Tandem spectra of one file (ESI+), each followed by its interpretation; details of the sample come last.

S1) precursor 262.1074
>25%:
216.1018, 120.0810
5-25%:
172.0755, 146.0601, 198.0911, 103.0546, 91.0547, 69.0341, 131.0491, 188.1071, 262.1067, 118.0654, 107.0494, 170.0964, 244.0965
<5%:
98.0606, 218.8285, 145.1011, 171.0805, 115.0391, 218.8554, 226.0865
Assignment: The ion is C14H16NO4+. Likely class: Carboxylic acids and derivatives. Confidence 1.00. Observed at 148 s.
Fragment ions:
  262.1067 C14H16NO4+ (precursor)
  244.0965 C14H14NO3+
  216.1018 C13H14NO2+
  198.0911 C13H12NO+
  188.1071 C12H14NO+
  172.0755 C11H10NO+
  170.0964 C12H12N+
  146.0601 C9H8NO+
  131.0491 C9H7O+
  120.0810 C8H10N+
  118.0654 C8H8N+
  107.0494 C7H7O+
  103.0546 C8H7+
  91.0547 C7H7+
  69.0341 C4H5O+

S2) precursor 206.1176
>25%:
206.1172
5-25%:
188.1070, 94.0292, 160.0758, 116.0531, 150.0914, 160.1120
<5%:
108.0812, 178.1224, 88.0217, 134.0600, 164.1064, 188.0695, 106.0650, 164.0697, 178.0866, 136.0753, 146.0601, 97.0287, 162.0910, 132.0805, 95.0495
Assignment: The ion is C12H16NO2+. Confidence 0.99. Observed at 152 s.
Fragment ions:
  206.1172 C12H16NO2+ (precursor)
  188.1070 C12H14NO+
  178.1224 C11H16NO+
  178.0866 C10H12NO2+
  162.0910 C10H12NO+
  160.1120 C11H14N+
  160.0758 C10H10NO+
  150.0914 C9H12NO+
  146.0601 C9H8NO+
  136.0753 C8H10NO+
  134.0600 C8H8NO+
  132.0805 C9H10N+
  108.0812 C7H10N+
  106.0650 C7H8N+
  97.0287 C5H5O2+
  95.0495 C6H7O+
  94.0292 C5H4NO+

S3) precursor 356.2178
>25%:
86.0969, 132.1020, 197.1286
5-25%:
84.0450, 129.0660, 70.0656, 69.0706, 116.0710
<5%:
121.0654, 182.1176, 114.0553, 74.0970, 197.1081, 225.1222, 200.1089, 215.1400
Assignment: The ion is C17H30N3O5+. Confidence 1.00. Observed at 158 s.
Fragment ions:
  197.1286 C10H17N2O2+
  182.1176 C10H16NO2+
  132.1020 C6H14NO2+
  129.0660 C5H9N2O2+
  121.0654 C8H9O+
  116.0710 C5H10NO2+
  86.0969 C5H12N+
  84.0450 C4H6NO+
  70.0656 C4H8N+
  69.0706 C5H9+

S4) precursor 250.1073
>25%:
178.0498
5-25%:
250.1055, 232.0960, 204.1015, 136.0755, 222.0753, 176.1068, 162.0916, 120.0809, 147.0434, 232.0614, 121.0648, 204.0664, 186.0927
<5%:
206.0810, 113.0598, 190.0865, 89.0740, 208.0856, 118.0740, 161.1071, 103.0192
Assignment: The ion is C13H16NO4+. Confidence 1.00. Observed at 150 s.
Fragment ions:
  250.1055 C13H16NO4+ (precursor)
  206.0810 C11H12NO3+
  204.1015 C12H14NO2+
  204.0664 C11H10NO3+
  190.0865 C11H12NO2+
  186.0927 C12H12NO+
  178.0498 C9H8NO3+
  176.1068 C11H14NO+
  162.0916 C10H12NO+
  136.0755 C8H10NO+
  121.0648 C8H9O+
  120.0809 C8H10N+
  113.0598 C6H9O2+

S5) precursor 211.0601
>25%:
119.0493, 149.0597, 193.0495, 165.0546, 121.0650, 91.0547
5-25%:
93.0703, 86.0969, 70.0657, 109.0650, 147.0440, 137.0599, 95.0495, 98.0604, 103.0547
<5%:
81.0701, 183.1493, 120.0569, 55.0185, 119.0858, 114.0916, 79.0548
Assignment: Level 4: C10H10O5 | [M+H]+. Observed at 156 s.
Fragment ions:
  193.0495 C10H9O4+
  165.0546 C9H9O3+
  149.0597 C9H9O2+
  147.0440 C9H7O2+
  137.0599 C8H9O2+
  121.0650 C8H9O+
  119.0493 C8H7O+
  109.0650 C7H9O+
  103.0547 C8H7+
  95.0495 C6H7O+
  93.0703 C7H9+
  91.0547 C7H7+
  81.0701 C6H9+

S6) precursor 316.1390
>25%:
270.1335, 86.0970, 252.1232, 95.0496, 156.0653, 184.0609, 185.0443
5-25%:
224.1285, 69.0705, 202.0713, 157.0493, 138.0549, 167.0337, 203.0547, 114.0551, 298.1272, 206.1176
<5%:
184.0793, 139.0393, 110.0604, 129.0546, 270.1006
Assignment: Likely formula C14H21NO7 ([M+H]+, ion C14H22NO7+). Likely class: Carboxylic acids and derivatives. Confidence 0.93. Observed at 148 s.
Fragment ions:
  270.1335 C13H20NO5+
  252.1232 C13H18NO4+
  224.1285 C12H18NO3+
  206.1176 C12H16NO2+
  203.0547 C8H11O6+
  202.0713 C8H12NO5+
  185.0443 C8H9O5+
  184.0609 C8H10NO4+
  167.0337 C8H7O4+
  157.0493 C7H9O4+
  156.0653 C7H10NO3+
  138.0549 C7H8NO2+
  114.0551 C5H8NO2+
  95.0496 C6H7O+
  86.0970 C5H12N+
  69.0705 C5H9+

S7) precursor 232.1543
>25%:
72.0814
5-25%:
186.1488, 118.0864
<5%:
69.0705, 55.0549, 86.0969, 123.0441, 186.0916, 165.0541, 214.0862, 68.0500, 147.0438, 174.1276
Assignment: The ion is C11H22NO4+. Likely class: Carboxylic acids and derivatives. Confidence 1.00. Observed at 159 s.
Fragment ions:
  186.1488 C10H20NO2+
  118.0864 C5H12NO2+
  72.0814 C4H10N+

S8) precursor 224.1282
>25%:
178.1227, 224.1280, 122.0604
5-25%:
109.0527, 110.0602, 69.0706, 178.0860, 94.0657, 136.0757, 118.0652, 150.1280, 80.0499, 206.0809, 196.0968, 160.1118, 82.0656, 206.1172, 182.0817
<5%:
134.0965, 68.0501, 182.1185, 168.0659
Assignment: The ion is C12H18NO3+. Likely class: Carboxylic acids and derivatives. Confidence 1.00. Observed at 157 s.
Fragment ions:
  224.1280 C12H18NO3+ (precursor)
  206.1172 C12H16NO2+
  196.0968 C10H14NO3+
  182.0817 C9H12NO3+
  178.1227 C11H16NO+
  178.0860 C10H12NO2+
  160.1118 C11H14N+
  150.1280 C10H16N+
  136.0757 C8H10NO+
  122.0604 C7H8NO+
  118.0652 C8H8N+
  110.0602 C6H8NO+
  109.0527 C6H7NO+•
  94.0657 C6H8N+
  82.0656 C5H8N+
  80.0499 C5H6N+
  69.0706 C5H9+

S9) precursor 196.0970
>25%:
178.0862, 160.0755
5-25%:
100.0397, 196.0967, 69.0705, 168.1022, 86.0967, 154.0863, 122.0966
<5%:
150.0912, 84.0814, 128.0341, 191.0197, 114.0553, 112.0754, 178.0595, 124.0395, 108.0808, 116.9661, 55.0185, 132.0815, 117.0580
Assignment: The ion is C10H14NO3+. Confidence 1.00. Observed at 145 s.
Fragment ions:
  196.0967 C10H14NO3+ (precursor)
  178.0862 C10H12NO2+
  168.1022 C9H14NO2+
  160.0755 C10H10NO+
  154.0863 C8H12NO2+
  150.0912 C9H12NO+
  128.0341 C5H6NO3+
  124.0395 C6H6NO2+
  122.0966 C8H12N+
  114.0553 C5H8NO2+
  112.0754 C6H10NO+
  100.0397 C4H6NO2+
  84.0814 C5H10N+
  69.0705 C5H9+

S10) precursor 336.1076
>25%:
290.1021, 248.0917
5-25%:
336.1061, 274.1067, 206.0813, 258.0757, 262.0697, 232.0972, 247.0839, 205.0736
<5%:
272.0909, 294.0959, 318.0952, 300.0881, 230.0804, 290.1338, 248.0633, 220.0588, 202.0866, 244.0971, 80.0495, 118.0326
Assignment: Likely formula C16H17NO7 ([M+H]+, ion C16H18NO7+). Confidence 0.95. Observed at 148 s.
Possible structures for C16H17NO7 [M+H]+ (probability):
  Salfredin A7, CC(C(=O)O)C1Cc2c(cc3c(c2O)CN(C(C)C(=O)O)C3=O)O1, p=0.19
  other, p=0.81
Fragment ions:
  336.1061 C16H18NO7+ (precursor)
  290.1021 C15H16NO5+
  248.0917 C13H14NO4+
  232.0972 C13H14NO3+
  206.0813 C11H12NO3+

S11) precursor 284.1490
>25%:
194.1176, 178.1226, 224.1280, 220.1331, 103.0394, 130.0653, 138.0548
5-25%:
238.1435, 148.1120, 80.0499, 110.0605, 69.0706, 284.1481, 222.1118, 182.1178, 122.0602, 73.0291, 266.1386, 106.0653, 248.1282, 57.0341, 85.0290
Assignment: The ion is C14H22NO5+. Likely class: Carboxylic acids and derivatives. Confidence 0.93. Observed at 155 s.
Fragment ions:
  284.1481 C14H22NO5+ (precursor)
  266.1386 C14H20NO4+
  248.1282 C14H18NO3+
  238.1435 C13H20NO3+
  224.1280 C12H18NO3+
  220.1331 C13H18NO2+
  194.1176 C11H16NO2+
  182.1178 C10H16NO2+
  178.1226 C11H16NO+
  148.1120 C10H14N+
  138.0548 C7H8NO2+
  130.0653 C9H8N+
  122.0602 C7H8NO+
  110.0605 C6H8NO+
  106.0653 C7H8N+
  103.0394 C4H7O3+
  85.0290 C4H5O2+
  80.0499 C5H6N+
  73.0291 C3H5O2+
  69.0706 C5H9+
  57.0341 C3H5O+

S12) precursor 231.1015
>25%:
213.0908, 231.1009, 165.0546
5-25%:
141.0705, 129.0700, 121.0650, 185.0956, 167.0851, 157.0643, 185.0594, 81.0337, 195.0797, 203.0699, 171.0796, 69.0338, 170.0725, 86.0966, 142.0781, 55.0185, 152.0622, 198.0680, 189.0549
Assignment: The ion is C14H15O3+. Confidence 1.00. Observed at 149 s.
Fragment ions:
  231.1009 C14H15O3+ (precursor)
  213.0908 C14H13O2+
  203.0699 C12H11O3+
  189.0549 C11H9O3+
  185.0956 C13H13O+
  185.0594 C12H9O2+
  167.0851 C13H11+
  165.0546 C9H9O3+
  157.0643 C11H9O+
  141.0705 C11H9+
  129.0700 C10H9+
  121.0650 C8H9O+
  81.0337 C5H5O+
  69.0338 C4H5O+
  55.0185 C3H3O+

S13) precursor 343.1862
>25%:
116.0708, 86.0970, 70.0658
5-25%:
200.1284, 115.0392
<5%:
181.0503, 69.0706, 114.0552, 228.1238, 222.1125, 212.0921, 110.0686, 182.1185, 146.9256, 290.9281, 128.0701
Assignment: Likely formula C16H26N2O6 ([M+H]+, ion C16H27N2O6+). Likely class: Carboxylic acids and derivatives. Confidence 0.99. Observed at 145 s.
Possible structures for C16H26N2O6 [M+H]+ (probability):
  CCC(C)C(NC(=O)CCCC(=O)O)C(=O)N1CCCC1C(=O)O (in silico), p=0.12
  other, p=0.88
Fragment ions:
  200.1284 C10H18NO3+
  181.0503 C9H9O4+
  116.0708 C5H10NO2+
  115.0392 C5H7O3+
  86.0970 C5H12N+
  70.0658 C4H8N+
  69.0706 C5H9+

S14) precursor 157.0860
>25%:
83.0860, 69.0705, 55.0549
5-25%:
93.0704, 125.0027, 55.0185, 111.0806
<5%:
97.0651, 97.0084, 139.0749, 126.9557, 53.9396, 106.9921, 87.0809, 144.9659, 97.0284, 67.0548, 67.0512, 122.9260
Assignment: The ion is C8H13O3+. Confidence 1.00. Observed at 155 s.
Fragment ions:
  111.0806 C7H11O+
  97.0651 C6H9O+
  93.0704 C7H9+
  83.0860 C6H11+
  69.0705 C5H9+
  55.0549 C4H7+
  55.0185 C3H3O+

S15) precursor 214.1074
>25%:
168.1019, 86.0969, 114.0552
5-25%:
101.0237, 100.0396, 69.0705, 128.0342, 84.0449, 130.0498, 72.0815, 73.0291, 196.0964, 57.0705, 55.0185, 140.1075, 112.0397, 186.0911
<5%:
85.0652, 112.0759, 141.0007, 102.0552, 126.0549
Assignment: The ion is C10H16NO4+. Confidence 1.00. Observed at 148 s.
Fragment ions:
  196.0964 C10H14NO3+
  168.1019 C9H14NO2+
  140.1075 C8H14NO+
  130.0498 C5H8NO3+
  128.0342 C5H6NO3+
  114.0552 C5H8NO2+
  112.0759 C6H10NO+
  112.0397 C5H6NO2+
  101.0237 C4H5O3+
  100.0396 C4H6NO2+
  86.0969 C5H12N+
  85.0652 C5H9O+
  84.0449 C4H6NO+
  73.0291 C3H5O2+
  72.0815 C4H10N+
  69.0705 C5H9+
  57.0705 C4H9+
  55.0185 C3H3O+

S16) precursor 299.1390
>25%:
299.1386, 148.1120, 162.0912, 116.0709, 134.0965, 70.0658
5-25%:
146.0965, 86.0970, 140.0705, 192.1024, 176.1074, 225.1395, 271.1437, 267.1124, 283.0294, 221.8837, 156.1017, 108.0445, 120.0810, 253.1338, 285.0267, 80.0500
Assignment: Best ion formula, uncertain: C17H19N2O3+. Confidence 0.76. Observed at 155 s.
Fragment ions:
  299.1386 C17H19N2O3+ (precursor)
  253.1338 C16H17N2O+
  225.1395 C15H17N2+
  192.1024 C11H14NO2+
  176.1074 C11H14NO+
  162.0912 C10H12NO+
  156.1017 C8H14NO2+
  148.1120 C10H14N+
  146.0965 C10H12N+
  140.0705 C7H10NO2+
  134.0965 C9H12N+
  120.0810 C8H10N+
  116.0709 C5H10NO2+
  108.0445 C6H6NO+
  86.0970 C5H12N+
  80.0500 C5H6N+
  70.0658 C4H8N+

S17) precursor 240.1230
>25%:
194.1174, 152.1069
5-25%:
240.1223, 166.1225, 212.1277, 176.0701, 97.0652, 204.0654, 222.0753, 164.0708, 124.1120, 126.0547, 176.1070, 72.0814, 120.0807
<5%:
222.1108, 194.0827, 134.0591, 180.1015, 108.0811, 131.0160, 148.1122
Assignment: The ion is C12H18NO4+. Confidence 1.00. Observed at 152 s.
Fragment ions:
  240.1223 C12H18NO4+ (precursor)
  212.1277 C11H18NO3+
  194.1174 C11H16NO2+
  176.1070 C11H14NO+
  176.0701 C10H10NO2+
  166.1225 C10H16NO+
  164.0708 C9H10NO2+
  152.1069 C9H14NO+
  126.0547 C6H8NO2+
  124.1120 C8H14N+
  120.0807 C8H10N+
  97.0652 C6H9O+
  72.0814 C4H10N+

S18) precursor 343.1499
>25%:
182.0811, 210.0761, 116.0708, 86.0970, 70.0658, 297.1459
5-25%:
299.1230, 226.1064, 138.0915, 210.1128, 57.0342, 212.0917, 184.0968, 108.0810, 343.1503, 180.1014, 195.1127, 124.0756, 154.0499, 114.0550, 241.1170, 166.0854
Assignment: Likely formula C15H22N2O7 ([M+H]+, ion C15H23N2O7+). Likely class: Carboxylic acids and derivatives. Confidence 0.86. Observed at 151 s.
Fragment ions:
  343.1503 C15H23N2O7+ (precursor)
  297.1459 C14H21N2O5+
  212.0917 C10H14NO4+
  210.1128 C11H16NO3+
  210.0761 C10H12NO4+
  195.1127 C10H15N2O2+
  184.0968 C9H14NO3+
  182.0811 C9H12NO3+
  180.1014 C10H14NO2+
  154.0499 C7H8NO3+
  138.0915 C8H12NO+
  124.0756 C7H10NO+
  116.0708 C5H10NO2+
  114.0550 C5H8NO2+
  108.0810 C7H10N+
  86.0970 C5H12N+
  70.0658 C4H8N+
  57.0342 C3H5O+

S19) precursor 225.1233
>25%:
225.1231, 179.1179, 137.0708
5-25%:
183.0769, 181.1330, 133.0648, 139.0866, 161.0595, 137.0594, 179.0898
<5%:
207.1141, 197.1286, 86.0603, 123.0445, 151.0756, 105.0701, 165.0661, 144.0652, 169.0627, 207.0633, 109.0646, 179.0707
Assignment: Likely formula C11H16N2O3 ([M+H]+, ion C11H17N2O3+). Confidence 0.71. Observed at 146 s.
Fragment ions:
  225.1231 C11H17N2O3+ (precursor)
  207.1141 C11H15N2O2+
  197.1286 C10H17N2O2+
  183.0769 C8H11N2O3+
  181.1330 C10H17N2O+
  179.1179 C10H15N2O+
  179.0707 C10H11O3+
  165.0661 C8H9N2O2+
  161.0595 C10H9O2+
  151.0756 C9H11O2+
  144.0652 C6H10NO3+
  139.0866 C7H11N2O+
  137.0708 C7H9N2O+
  137.0594 C8H9O2+
  133.0648 C9H9O+
  123.0445 C7H7O2+
  109.0646 C7H9O+
  105.0701 C8H9+
  86.0603 C4H8NO+

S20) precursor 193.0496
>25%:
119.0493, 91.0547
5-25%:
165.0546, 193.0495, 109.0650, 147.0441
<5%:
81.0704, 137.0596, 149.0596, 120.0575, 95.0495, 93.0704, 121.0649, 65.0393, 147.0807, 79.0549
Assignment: The ion is C10H9O4+. Confidence 1.00. Observed at 157 s.
Fragment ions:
  193.0495 C10H9O4+ (precursor)
  165.0546 C9H9O3+
  147.0441 C9H7O2+
  119.0493 C8H7O+
  109.0650 C7H9O+
  91.0547 C7H7+

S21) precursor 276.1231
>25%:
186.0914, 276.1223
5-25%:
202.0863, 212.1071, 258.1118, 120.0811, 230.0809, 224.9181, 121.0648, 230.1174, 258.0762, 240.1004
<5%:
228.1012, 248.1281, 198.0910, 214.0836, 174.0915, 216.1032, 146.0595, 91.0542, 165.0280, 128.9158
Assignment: The ion is C15H18NO4+. Confidence 0.99. Observed at 146 s.
Fragment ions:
  276.1223 C15H18NO4+ (precursor)
  248.1281 C14H18NO3+
  230.1174 C14H16NO2+
  230.0809 C13H12NO3+
  212.1071 C14H14NO+
  202.0863 C12H12NO2+
  186.0914 C12H12NO+
  121.0648 C8H9O+
  120.0811 C8H10N+

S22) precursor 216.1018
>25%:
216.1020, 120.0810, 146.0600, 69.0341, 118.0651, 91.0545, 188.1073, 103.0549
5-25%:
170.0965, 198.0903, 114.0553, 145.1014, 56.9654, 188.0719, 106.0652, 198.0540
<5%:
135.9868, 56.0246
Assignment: The ion is C13H14NO2+. Confidence 1.00. Observed at 146 s.
Fragment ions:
  216.1020 C13H14NO2+ (precursor)
  188.1073 C12H14NO+
  188.0719 C11H10NO2+
  170.0965 C12H12N+
  146.0600 C9H8NO+
  145.1014 C11H13+
  120.0810 C8H10N+
  118.0651 C8H8N+
  114.0553 C5H8NO2+
  106.0652 C7H8N+
  103.0549 C8H7+
  91.0545 C7H7+
  69.0341 C4H5O+

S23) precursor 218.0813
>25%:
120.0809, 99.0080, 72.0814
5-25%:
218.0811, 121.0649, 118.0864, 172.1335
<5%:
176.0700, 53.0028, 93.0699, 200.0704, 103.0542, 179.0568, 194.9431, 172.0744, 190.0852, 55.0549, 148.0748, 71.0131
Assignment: The ion is C12H12NO3+. Confidence 1.00. Observed at 154 s.
Fragment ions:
  218.0811 C12H12NO3+ (precursor)
  121.0649 C8H9O+
  120.0809 C8H10N+
  99.0080 C4H3O3+

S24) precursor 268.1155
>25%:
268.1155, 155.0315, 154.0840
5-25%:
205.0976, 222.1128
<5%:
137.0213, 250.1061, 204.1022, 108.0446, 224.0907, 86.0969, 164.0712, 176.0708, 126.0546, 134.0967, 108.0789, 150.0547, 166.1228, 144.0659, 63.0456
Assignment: Likely formula C11H19NO5 ([M+Na]+, ion C11H19NNaO5+). Likely class: Carboxylic acids and derivatives. Confidence 0.97. Observed at 145 s.
Fragment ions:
  268.1155 C11H19NNaO5+ (precursor)
  250.1061 C11H17NNaO4+
  155.0315 C5H8NaO4+
  154.0840 C6H13NNaO2+
  137.0213 C5H6NaO3+
  108.0446 C6H6NO+

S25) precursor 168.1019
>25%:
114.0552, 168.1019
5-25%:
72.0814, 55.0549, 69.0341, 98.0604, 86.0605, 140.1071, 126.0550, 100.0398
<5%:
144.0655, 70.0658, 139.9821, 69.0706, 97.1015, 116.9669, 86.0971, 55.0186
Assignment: The ion is C9H14NO2+. Confidence 0.99. Observed at 152 s.
Possible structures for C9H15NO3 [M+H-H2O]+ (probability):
  1-(2-hydroxybutyl)-3-methylpyrrolidine-2,5-dione, CCC(O)CN1C(=O)CC(C)C1=O, p=0.13
  CC1CC(=O)N(C(C)(C)CO)C1=O, p=0.03
  other, p=0.84
Fragment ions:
  168.1019 C9H14NO2+ (precursor)
  140.1071 C8H14NO+
  126.0550 C6H8NO2+
  114.0552 C5H8NO2+
  100.0398 C4H6NO2+
  98.0604 C5H8NO+
  86.0605 C4H8NO+
  72.0814 C4H10N+
  69.0341 C4H5O+
  55.0549 C4H7+

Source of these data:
Organisms in the study include: Botrytis cinerea, Bacillus subtilis
Instrument: Q Exactive HF
Study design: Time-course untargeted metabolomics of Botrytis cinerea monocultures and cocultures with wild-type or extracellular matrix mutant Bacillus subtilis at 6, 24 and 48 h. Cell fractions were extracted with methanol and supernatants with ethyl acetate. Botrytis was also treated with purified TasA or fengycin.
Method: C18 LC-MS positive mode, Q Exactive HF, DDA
Study: Botrytis-Bacillus - Interaction
Keywords: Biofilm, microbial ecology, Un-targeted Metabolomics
